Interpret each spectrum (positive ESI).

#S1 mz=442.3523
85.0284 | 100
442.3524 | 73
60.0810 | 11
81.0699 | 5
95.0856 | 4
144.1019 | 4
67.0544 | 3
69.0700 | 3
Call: CAR 18:1;O, C25H47NO5, [M+H]+; acylcarnitine by its class-specific fragments. Observed at 2.9 min.
Assigned peaks: m/z 442.3524 precursor; m/z 95.0856 C7H11+; m/z 85.0284 C4H5O2+; m/z 81.0699 C6H9+; m/z 60.0810 C3H10N+

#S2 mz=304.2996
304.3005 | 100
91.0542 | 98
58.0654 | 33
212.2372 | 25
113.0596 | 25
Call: Benzododecinium, CCCCCCCCCCCC[N+](C)(C)Cc1ccccc1 or a close isomer (C21H38N, [M]+). Observed at 2.9 min.
Ranked candidates for C21H38N [M]+: Benzododecinium, CCCCCCCCCCCC[N+](C)(C)Cc1ccccc1 (96%); none of these (4%)
Assigned peaks: m/z 304.3005 precursor; m/z 212.2372 C14H30N+ (C7H8 lost); m/z 91.0542 C7H7+; m/z 58.0654 C3H8N+

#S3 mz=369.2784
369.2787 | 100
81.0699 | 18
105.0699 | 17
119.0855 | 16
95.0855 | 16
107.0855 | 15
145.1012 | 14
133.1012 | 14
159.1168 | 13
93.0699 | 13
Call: Ion formula C25H37O2+; adduct and structure open. Observed at 2.9 min.
Assigned peaks: m/z 369.2787 precursor; m/z 159.1168 C12H15+; m/z 145.1012 C11H13+; m/z 133.1012 C10H13+; m/z 119.0855 C9H11+; m/z 107.0855 C8H11+; m/z 105.0699 C8H9+; m/z 95.0855 C7H11+; m/z 93.0699 C7H9+; m/z 81.0699 C6H9+

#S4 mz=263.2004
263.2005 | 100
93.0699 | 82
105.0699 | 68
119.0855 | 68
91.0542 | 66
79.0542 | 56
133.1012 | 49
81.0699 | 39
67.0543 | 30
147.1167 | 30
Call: Ion formula C17H27O2+; adduct and structure open. Observed at 2.9 min.
Assigned peaks: m/z 263.2005 precursor; m/z 147.1167 C11H15+; m/z 133.1012 C10H13+; m/z 119.0855 C9H11+; m/z 105.0699 C8H9+; m/z 93.0699 C7H9+; m/z 91.0542 C7H7+; m/z 81.0699 C6H9+; m/z 79.0542 C6H7+; m/z 67.0543 C5H7+

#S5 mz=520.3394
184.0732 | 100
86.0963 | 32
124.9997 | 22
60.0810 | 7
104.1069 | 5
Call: Lipid: LPC 18:2 (C26H50NO7P, [M+H]+). Observed at 2.9 min.
Assigned peaks: m/z 184.0732 C5H15NO4P+; m/z 124.9997 C2H6O4P+; m/z 104.1069 C5H14NO+; m/z 86.0963 C5H12N+; m/z 60.0810 C3H10N+

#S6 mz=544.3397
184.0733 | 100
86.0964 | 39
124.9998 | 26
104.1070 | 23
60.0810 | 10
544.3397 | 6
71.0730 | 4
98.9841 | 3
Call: Lipid: LPC 20:4 (C28H50NO7P, [M+H]+). Observed at 2.9 min.
Assigned peaks: m/z 544.3397 precursor; m/z 184.0733 C5H15NO4P+; m/z 124.9998 C2H6O4P+; m/z 104.1070 C5H14NO+; m/z 86.0964 C5H12N+; m/z 60.0810 C3H10N+

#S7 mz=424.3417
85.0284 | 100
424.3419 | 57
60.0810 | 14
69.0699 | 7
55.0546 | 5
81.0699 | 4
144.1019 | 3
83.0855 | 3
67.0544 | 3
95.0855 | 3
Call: Ion formula C25H46NO4+; adduct and structure open. Observed at 2.9 min.
Assigned peaks: m/z 424.3419 precursor; m/z 85.0284 C4H5O2+; m/z 81.0699 C6H9+; m/z 69.0699 C5H9+; m/z 60.0810 C3H10N+; m/z 55.0546 C4H7+

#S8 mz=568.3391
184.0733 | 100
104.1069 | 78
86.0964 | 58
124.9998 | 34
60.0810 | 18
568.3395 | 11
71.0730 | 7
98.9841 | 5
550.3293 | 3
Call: LPC 22:6, C30H50NO7P, [M+H]+; lysophosphatidylcholine by its class-specific fragments. Observed at 2.9 min.
Assigned peaks: m/z 568.3395 precursor; m/z 184.0733 C5H15NO4P+; m/z 124.9998 C2H6O4P+; m/z 104.1069 C5H14NO+; m/z 98.9841 H4O4P+; m/z 86.0964 C5H12N+; m/z 60.0810 C3H10N+

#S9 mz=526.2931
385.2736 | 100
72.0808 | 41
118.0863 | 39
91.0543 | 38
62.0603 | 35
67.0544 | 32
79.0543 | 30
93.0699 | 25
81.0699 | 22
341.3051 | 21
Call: [M+H]+ of LPE 22:6, C27H44NO7P (rule-based lipid annotation). The chain is known only by its carbons and double bonds. Observed at 2.9 min.
Assigned peaks: m/z 385.2736 C25H37O3+; m/z 341.3051 C21H41O3+; m/z 118.0863 C5H12NO2+; m/z 93.0699 C7H9+; m/z 91.0543 C7H7+; m/z 81.0699 C6H9+; m/z 79.0543 C6H7+; m/z 72.0808 C4H10N+; m/z 67.0544 C5H7+; m/z 62.0603 C2H8NO+

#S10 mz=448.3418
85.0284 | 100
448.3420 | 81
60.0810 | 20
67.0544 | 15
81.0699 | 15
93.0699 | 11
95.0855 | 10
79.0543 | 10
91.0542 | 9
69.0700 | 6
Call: Lipid CAR 20:4 (C27H45NO4, [M+H]+), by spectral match. Observed at 2.9 min.
Assigned peaks: m/z 448.3420 precursor; m/z 95.0855 C7H11+; m/z 93.0699 C7H9+; m/z 91.0542 C7H7+; m/z 85.0284 C4H5O2+; m/z 81.0699 C6H9+; m/z 79.0543 C6H7+; m/z 69.0700 C5H9+; m/z 67.0544 C5H7+; m/z 60.0810 C3H10N+

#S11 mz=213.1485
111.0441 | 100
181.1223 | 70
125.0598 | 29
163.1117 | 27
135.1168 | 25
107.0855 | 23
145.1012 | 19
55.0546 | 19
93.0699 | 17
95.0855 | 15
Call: Ion formula C12H21O3+; adduct and structure open. Observed at 2.9 min.
Assigned peaks: m/z 181.1223 C11H17O2+ (CH4O lost); m/z 163.1117 C11H15O+ (CH6O2 lost); m/z 145.1012 C11H13+ (CH8O3 lost); m/z 135.1168 C10H15+ (C2H6O3 lost); m/z 125.0598 C7H9O2+ (C5H12O lost); m/z 111.0441 C6H7O2+; m/z 107.0855 C8H11+; m/z 95.0855 C7H11+; m/z 93.0699 C7H9+; m/z 55.0546 C4H7+

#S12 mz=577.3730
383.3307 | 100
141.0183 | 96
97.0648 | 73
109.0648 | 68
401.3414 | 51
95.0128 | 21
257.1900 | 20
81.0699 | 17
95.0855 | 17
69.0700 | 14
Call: Likely formula C33H52O8 ([M+H]+, ion C33H53O8+). Likely class: Steroids and steroid derivatives. Observed at 2.9 min.
Assigned peaks: m/z 401.3414 C27H45O2+; m/z 383.3307 C27H43O+; m/z 257.1900 C18H25O+; m/z 141.0183 C6H5O4+; m/z 109.0648 C7H9O+; m/z 97.0648 C6H9O+; m/z 95.0855 C7H11+; m/z 95.0128 C5H3O2+; m/z 81.0699 C6H9+; m/z 69.0700 C5H9+

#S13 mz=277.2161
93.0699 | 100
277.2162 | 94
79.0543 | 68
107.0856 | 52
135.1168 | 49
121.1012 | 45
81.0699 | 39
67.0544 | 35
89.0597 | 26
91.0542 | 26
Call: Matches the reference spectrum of FA 18:3;O: C18H30O3, ion [M+H-H2O]+. Observed at 2.9 min.
Assigned peaks: m/z 277.2162 precursor; m/z 135.1168 C10H15+; m/z 121.1012 C9H13+; m/z 107.0856 C8H11+; m/z 93.0699 C7H9+; m/z 91.0542 C7H7+; m/z 81.0699 C6H9+; m/z 79.0543 C6H7+; m/z 67.0544 C5H7+

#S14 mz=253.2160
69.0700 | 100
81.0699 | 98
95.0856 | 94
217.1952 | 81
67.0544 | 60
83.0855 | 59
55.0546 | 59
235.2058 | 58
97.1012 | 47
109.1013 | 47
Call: Ion formula C16H29O2+; adduct and structure open. Observed at 2.9 min.
Assigned peaks: m/z 235.2058 C16H27O+ (H2O lost); m/z 217.1952 C16H25+ (2 H2O lost); m/z 109.1013 C8H13+; m/z 97.1012 C7H13+; m/z 95.0856 C7H11+; m/z 83.0855 C6H11+; m/z 81.0699 C6H9+; m/z 69.0700 C5H9+; m/z 67.0544 C5H7+; m/z 55.0546 C4H7+

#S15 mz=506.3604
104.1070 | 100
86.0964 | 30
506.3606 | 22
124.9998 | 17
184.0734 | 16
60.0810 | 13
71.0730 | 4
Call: Likely formula C26H52NO6P ([M+H]+, ion C26H53NO6P+). Observed at 2.9 min.
Assigned peaks: m/z 506.3606 precursor; m/z 184.0734 C5H15NO4P+; m/z 124.9998 C2H6O4P+; m/z 104.1070 C5H14NO+; m/z 86.0964 C5H12N+; m/z 60.0810 C3H10N+

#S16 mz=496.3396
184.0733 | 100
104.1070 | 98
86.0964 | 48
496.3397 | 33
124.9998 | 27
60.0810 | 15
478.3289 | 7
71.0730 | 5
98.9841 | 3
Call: Level 3: LPC 16:0 | C24H50NO7P | [M+H]+. Observed at 2.9 min.
Assigned peaks: m/z 496.3397 precursor; m/z 478.3289 C24H49NO6P+ (H2O lost); m/z 184.0733 C5H15NO4P+; m/z 124.9998 C2H6O4P+; m/z 104.1070 C5H14NO+; m/z 86.0964 C5H12N+; m/z 60.0810 C3H10N+

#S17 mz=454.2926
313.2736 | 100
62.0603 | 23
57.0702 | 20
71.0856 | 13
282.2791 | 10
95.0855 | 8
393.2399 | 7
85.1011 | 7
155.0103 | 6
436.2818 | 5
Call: LPE 16:0, C21H44NO7P, [M+H]+; lysophosphatidylethanolamine by its class-specific fragments. Observed at 2.9 min.
Assigned peaks: m/z 436.2818 C21H43NO6P+ (H2O lost); m/z 393.2399 C19H38O6P+ (C2H7NO lost); m/z 313.2736 C19H37O3+; m/z 282.2791 C18H36NO+; m/z 155.0103 C3H8O5P+; m/z 95.0855 C7H11+; m/z 85.1011 C6H13+; m/z 71.0856 C5H11+; m/z 62.0603 C2H8NO+; m/z 57.0702 C4H9+

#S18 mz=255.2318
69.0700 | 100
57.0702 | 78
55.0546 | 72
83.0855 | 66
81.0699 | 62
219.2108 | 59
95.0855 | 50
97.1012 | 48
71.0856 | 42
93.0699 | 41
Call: Ion formula C16H31O2+; adduct and structure open. Observed at 2.9 min.
Assigned peaks: m/z 219.2108 C16H27+ (2 H2O lost); m/z 97.1012 C7H13+; m/z 95.0855 C7H11+; m/z 93.0699 C7H9+; m/z 83.0855 C6H11+; m/z 81.0699 C6H9+; m/z 71.0856 C5H11+; m/z 69.0700 C5H9+; m/z 57.0702 C4H9+; m/z 55.0546 C4H7+

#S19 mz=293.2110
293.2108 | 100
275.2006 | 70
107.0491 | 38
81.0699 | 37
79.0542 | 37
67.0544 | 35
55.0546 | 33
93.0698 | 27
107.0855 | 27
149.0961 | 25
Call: Ion formula C18H29O3+; adduct and structure open. Observed at 3.0 min.
Assigned peaks: m/z 293.2108 precursor; m/z 275.2006 C18H27O2+ (H2O lost); m/z 149.0961 C10H13O+; m/z 107.0855 C8H11+; m/z 107.0491 C7H7O+; m/z 93.0698 C7H9+; m/z 81.0699 C6H9+; m/z 79.0542 C6H7+; m/z 67.0544 C5H7+; m/z 55.0546 C4H7+

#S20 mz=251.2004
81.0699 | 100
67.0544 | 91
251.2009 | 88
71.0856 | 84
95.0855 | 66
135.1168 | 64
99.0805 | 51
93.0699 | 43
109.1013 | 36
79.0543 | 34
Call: Ion formula C16H27O2+; adduct and structure open. Observed at 3.0 min.
Assigned peaks: m/z 251.2009 precursor; m/z 135.1168 C10H15+; m/z 109.1013 C8H13+; m/z 99.0805 C6H11O+; m/z 95.0855 C7H11+; m/z 93.0699 C7H9+; m/z 81.0699 C6H9+; m/z 79.0543 C6H7+; m/z 71.0856 C5H11+; m/z 67.0544 C5H7+

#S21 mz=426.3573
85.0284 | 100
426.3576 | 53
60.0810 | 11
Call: Ion formula C25H48NO4+; adduct and structure open. Observed at 3.0 min.
Assigned peaks: m/z 426.3576 precursor; m/z 85.0284 C4H5O2+; m/z 60.0810 C3H10N+

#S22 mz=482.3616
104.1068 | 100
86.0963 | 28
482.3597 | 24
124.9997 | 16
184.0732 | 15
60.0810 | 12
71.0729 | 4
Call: Lipid LPC O-16:0 (C24H52NO6P, [M+H]+), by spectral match. Observed at 3.0 min.
Assigned peaks: m/z 482.3597 precursor; m/z 184.0732 C5H15NO4P+; m/z 124.9997 C2H6O4P+; m/z 104.1068 C5H14NO+; m/z 86.0963 C5H12N+; m/z 60.0810 C3H10N+

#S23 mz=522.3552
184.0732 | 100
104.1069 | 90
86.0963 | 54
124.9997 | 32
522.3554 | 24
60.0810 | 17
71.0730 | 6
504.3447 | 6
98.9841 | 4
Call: lysophosphatidylcholine; LPC 18:1; C26H52NO7P; [M+H]+. Observed at 3.0 min.
Assigned peaks: m/z 522.3554 precursor; m/z 504.3447 C26H51NO6P+ (H2O lost); m/z 184.0732 C5H15NO4P+; m/z 124.9997 C2H6O4P+; m/z 104.1069 C5H14NO+; m/z 98.9841 H4O4P+; m/z 86.0963 C5H12N+; m/z 60.0810 C3H10N+

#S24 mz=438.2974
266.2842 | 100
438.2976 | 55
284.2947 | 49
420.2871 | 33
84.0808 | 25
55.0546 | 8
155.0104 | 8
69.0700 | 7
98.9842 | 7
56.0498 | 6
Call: Lipid LPE O-16:1 (C21H44NO6P, [M+H]+), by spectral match. Observed at 3.0 min.
Assigned peaks: m/z 438.2976 precursor; m/z 420.2871 C21H43NO5P+ (H2O lost); m/z 284.2947 C18H38NO+; m/z 266.2842 C18H36N+; m/z 155.0104 C3H8O5P+; m/z 98.9842 H4O4P+; m/z 84.0808 C5H10N+

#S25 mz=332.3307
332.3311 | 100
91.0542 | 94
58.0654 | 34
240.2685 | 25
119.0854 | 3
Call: Ion formula C23H42N+; adduct and structure open. Observed at 3.0 min.
Assigned peaks: m/z 332.3311 precursor; m/z 240.2685 C16H34N+ (C7H8 lost); m/z 91.0542 C7H7+; m/z 58.0654 C3H8N+

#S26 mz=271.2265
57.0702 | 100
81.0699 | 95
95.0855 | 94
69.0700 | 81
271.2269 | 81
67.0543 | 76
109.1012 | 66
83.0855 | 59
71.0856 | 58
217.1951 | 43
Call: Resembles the [M+H]+ spectrum of FA 18:2;O (m/z 297.2424); the precursor differs by -C2H2. That gives C16H30O3 ([M+H]+). Suggests C2H2 fewer. Treat the relationship as a lead only. Observed at 3.0 min.
Assigned peaks: m/z 271.2269 precursor; m/z 217.1951 C16H25+ (3 H2O lost); m/z 109.1012 C8H13+; m/z 95.0855 C7H11+; m/z 83.0855 C6H11+; m/z 81.0699 C6H9+; m/z 71.0856 C5H11+; m/z 69.0700 C5H9+; m/z 67.0543 C5H7+; m/z 57.0702 C4H9+

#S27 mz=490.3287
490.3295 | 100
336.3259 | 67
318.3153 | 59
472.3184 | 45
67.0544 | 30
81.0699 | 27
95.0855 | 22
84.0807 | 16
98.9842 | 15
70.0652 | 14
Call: Likely formula C25H48NO6P ([M+H]+, ion C25H49NO6P+). Observed at 3.0 min.
Ranked candidates for C25H48NO6P [M+H]+: CCCCCC=CCC=CCC=CCCCCCCCNCCOP(=O)(O)OCC(O)CO (in silico) (6%); none of these (94%)
Assigned peaks: m/z 490.3295 precursor; m/z 472.3184 C25H47NO5P+ (H2O lost); m/z 336.3259 C22H42NO+; m/z 318.3153 C22H40N+; m/z 98.9842 H4O4P+; m/z 95.0855 C7H11+; m/z 84.0807 C5H10N+; m/z 81.0699 C6H9+; m/z 70.0652 C4H8N+; m/z 67.0544 C5H7+

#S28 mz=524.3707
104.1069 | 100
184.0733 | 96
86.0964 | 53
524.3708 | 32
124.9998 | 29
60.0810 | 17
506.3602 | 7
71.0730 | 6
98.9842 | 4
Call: [M+H]+ of LPC 18:0, C26H54NO7P (rule-based lipid annotation). Observed at 3.1 min.
Assigned peaks: m/z 524.3708 precursor; m/z 506.3602 C26H53NO6P+ (H2O lost); m/z 184.0733 C5H15NO4P+; m/z 124.9998 C2H6O4P+; m/z 104.1069 C5H14NO+; m/z 86.0964 C5H12N+; m/z 60.0810 C3H10N+

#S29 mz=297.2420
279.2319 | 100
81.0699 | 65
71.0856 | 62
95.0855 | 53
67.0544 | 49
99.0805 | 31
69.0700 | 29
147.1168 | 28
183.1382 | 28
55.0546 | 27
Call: Ion formula C18H33O3+; adduct and structure open. Observed at 3.1 min.
Assigned peaks: m/z 279.2319 C18H31O2+ (H2O lost); m/z 183.1382 C11H19O2+; m/z 147.1168 C11H15+; m/z 99.0805 C6H11O+; m/z 95.0855 C7H11+; m/z 81.0699 C6H9+; m/z 71.0856 C5H11+; m/z 69.0700 C5H9+; m/z 67.0544 C5H7+; m/z 55.0546 C4H7+

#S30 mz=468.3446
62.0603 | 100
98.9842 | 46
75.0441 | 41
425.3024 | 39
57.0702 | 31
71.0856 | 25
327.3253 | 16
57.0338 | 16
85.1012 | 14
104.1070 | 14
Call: Ion formula C23H51NO6P+; adduct and structure open. Likely class: Glycerophospholipids. May be an in-source fragment. Observed at 3.1 min.
Assigned peaks: m/z 425.3024 C21H46O6P+ (C2H5N lost); m/z 327.3253 C21H43O2+; m/z 104.1070 C5H14NO+; m/z 98.9842 H4O4P+; m/z 85.1012 C6H13+; m/z 75.0441 C3H7O2+; m/z 71.0856 C5H11+; m/z 62.0603 C2H8NO+; m/z 57.0702 C4H9+; m/z 57.0338 C3H5O+

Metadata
Sample origin: Mus musculus
Acquired on: Q Exactive
Preparation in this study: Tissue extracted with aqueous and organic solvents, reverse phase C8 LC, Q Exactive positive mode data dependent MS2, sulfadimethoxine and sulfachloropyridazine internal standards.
Run details: method: C8 reverse phase, positive mode, Q Exactive ddMS2; health: Chagas disease; treatment: Trypanosoma cruzi infection; material: small intestine tissue; time: 12 days post infection; setting: ileum; distance from anus: 10 cm
Dataset: Mice GIMap Small-Intestine Positive
Repository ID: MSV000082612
